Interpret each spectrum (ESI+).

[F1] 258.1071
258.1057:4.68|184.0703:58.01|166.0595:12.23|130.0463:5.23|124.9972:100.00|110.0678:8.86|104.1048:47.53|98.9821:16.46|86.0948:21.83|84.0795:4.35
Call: The ion is C8H21NO6P+. Likely class: Glycerophospholipids. Eluted at 0.3 min.
Peaks: 258.1057 C8H21NO6P+ precursor; 184.0703 C5H15NO4P+; 166.0595 C5H13NO3P+; 124.9972 C2H6O4P+; 104.1048 C5H14NO+; 98.9821 H4O4P+; 86.0948 C5H12N+; 84.0795 C5H10N+

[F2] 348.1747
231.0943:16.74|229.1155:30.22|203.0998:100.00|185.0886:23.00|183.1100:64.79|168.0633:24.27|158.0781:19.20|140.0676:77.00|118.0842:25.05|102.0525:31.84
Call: Likely formula C14H25N3O7 ([M+H]+, ion C14H26N3O7+). Eluted at 0.5 min.
Peaks: 231.0943 C9H15N2O5+; 229.1155 C10H17N2O4+; 203.0998 C8H15N2O4+; 185.0886 C8H13N2O3+; 183.1100 C9H15N2O2+; 168.0633 C8H10NO3+; 158.0781 C7H12NO3+; 118.0842 C5H12NO2+; 102.0525 C4H8NO2+
Possible structures for C14H25N3O7 [M+H]+ (probability): Thr-Glu-Val, CC(C)C(NC(=O)C(CCC(=O)O)NC(=O)C(N)C(C)O)C(=O)O, p=0.46; Val-Glu-Thr, CC(C)C(N)C(=O)NC(CCC(=O)O)C(=O)NC(C(=O)O)C(C)O, p=0.04; something else, p=0.50

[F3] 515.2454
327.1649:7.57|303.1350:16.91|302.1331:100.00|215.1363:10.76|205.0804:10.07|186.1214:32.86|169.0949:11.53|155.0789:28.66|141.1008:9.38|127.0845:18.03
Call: Likely formula C21H34N6O9 ([M+H]+, ion C21H35N6O9+). Likely class: Carboxylic acids and derivatives. Eluted at 0.8 min.
Peaks: 215.1363 C10H19N2O3+; 186.1214 C8H16N3O2+; 169.0949 C8H13N2O2+; 155.0789 C7H11N2O2+; 141.1008 C7H13N2O+; 127.0845 C6H11N2O+
Possible structures for C21H34N6O9 [M+H]+ (probability): CC(C)C(NC(=O)C(N)CC(N)=O)C(=O)N1CCCC1C(=O)NCC(=O)NC(CCC(=O)O)C(=O)O (in silico), p=0.21; something else, p=0.79

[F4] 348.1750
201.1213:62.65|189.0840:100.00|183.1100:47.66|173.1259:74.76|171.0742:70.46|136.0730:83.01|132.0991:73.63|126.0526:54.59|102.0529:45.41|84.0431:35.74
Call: Likely formula C14H25N3O7 ([M+H]+, ion C14H26N3O7+). Eluted at 1.0 min.
Peaks: 201.1213 C9H17N2O3+; 189.0840 C7H13N2O4+; 183.1100 C9H15N2O2+; 173.1259 C8H17N2O2+; 171.0742 C7H11N2O3+; 136.0730 C8H10NO+; 132.0991 C6H14NO2+; 126.0526 C6H8NO2+; 102.0529 C4H8NO2+; 84.0431 C4H6NO+
Possible structures for C14H25N3O7 [M+H]+ (probability): Thr-Asp-Ile, CCC(C)C(NC(=O)C(CC(=O)O)NC(=O)C(N)C(C)O)C(=O)O, p=0.10; Thr-Asp-Leu, CC(C)CC(NC(=O)C(CC(=O)O)NC(=O)C(N)C(C)O)C(=O)O, p=0.03; something else, p=0.87

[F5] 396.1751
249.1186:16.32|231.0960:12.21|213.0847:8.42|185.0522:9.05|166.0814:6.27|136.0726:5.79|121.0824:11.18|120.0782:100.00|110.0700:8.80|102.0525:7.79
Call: Likely formula C18H25N3O7 ([M+H]+, ion C18H26N3O7+). Eluted at 1.4 min.
Peaks: 231.0960 C9H15N2O5+; 213.0847 C9H13N2O4+; 185.0522 C7H9N2O4+; 120.0782 C8H10N+; 110.0700 C5H8N3+; 102.0525 C4H8NO2+
Possible structures for C18H25N3O7 [M+H]+ (probability): Phe-Glu-Thr, CC(O)C(NC(=O)C(CCC(=O)O)NC(=O)C(N)Cc1ccccc1)C(=O)O, p=0.06; Glu-Phe-Thr, CC(O)C(NC(=O)C(Cc1ccccc1)NC(=O)C(N)CCC(=O)O)C(=O)O, p=0.05; something else, p=0.89

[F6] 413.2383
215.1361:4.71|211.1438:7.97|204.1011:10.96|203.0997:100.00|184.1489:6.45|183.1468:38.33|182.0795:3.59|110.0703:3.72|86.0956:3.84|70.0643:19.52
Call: Likely formula C19H32N4O6 ([M+H]+, ion C19H33N4O6+). Likely class: Polypeptides. Eluted at 1.6 min.
Peaks: 215.1361 C10H19N2O3+; 203.0997 C8H15N2O4+; 183.1468 C10H19N2O+; 70.0643 C4H8N+
Possible structures for C19H32N4O6 [M+H]+ (probability): CCC(C)C(NC(=O)C1CCCN1)C(=O)N1CCCC1C(=O)NC(CO)C(=O)O (in silico), p=0.11; CC(C)CC(NC(=O)C1CCCN1)C(=O)N1CCCC1C(=O)NC(CO)C(=O)O (in silico), p=0.04; something else, p=0.85

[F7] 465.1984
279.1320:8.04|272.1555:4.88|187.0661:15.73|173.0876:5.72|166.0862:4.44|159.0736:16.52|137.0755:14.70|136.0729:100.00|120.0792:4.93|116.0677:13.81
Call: Likely formula C21H28N4O8 ([M+H]+, ion C21H29N4O8+). Eluted at 1.9 min.
Peaks: 279.1320 C14H19N2O4+; 272.1555 C12H22N3O4+; 159.0736 C6H11N2O3+; 120.0792 C8H10N+

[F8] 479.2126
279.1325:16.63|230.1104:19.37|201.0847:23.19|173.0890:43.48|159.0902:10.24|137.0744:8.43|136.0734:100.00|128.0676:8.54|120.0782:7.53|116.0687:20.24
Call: Likely formula C22H30N4O8 ([M+H]+, ion C22H31N4O8+). Eluted at 2.3 min.
Peaks: 230.1104 C9H16N3O4+; 201.0847 C8H13N2O4+; 173.0890 C7H13N2O3+; 159.0902 C10H11N2+; 136.0734 C8H10NO+; 120.0782 C8H10N+; 116.0687 C5H10NO2+

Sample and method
Organism: Mus musculus
Mass spectrometer: impact
Study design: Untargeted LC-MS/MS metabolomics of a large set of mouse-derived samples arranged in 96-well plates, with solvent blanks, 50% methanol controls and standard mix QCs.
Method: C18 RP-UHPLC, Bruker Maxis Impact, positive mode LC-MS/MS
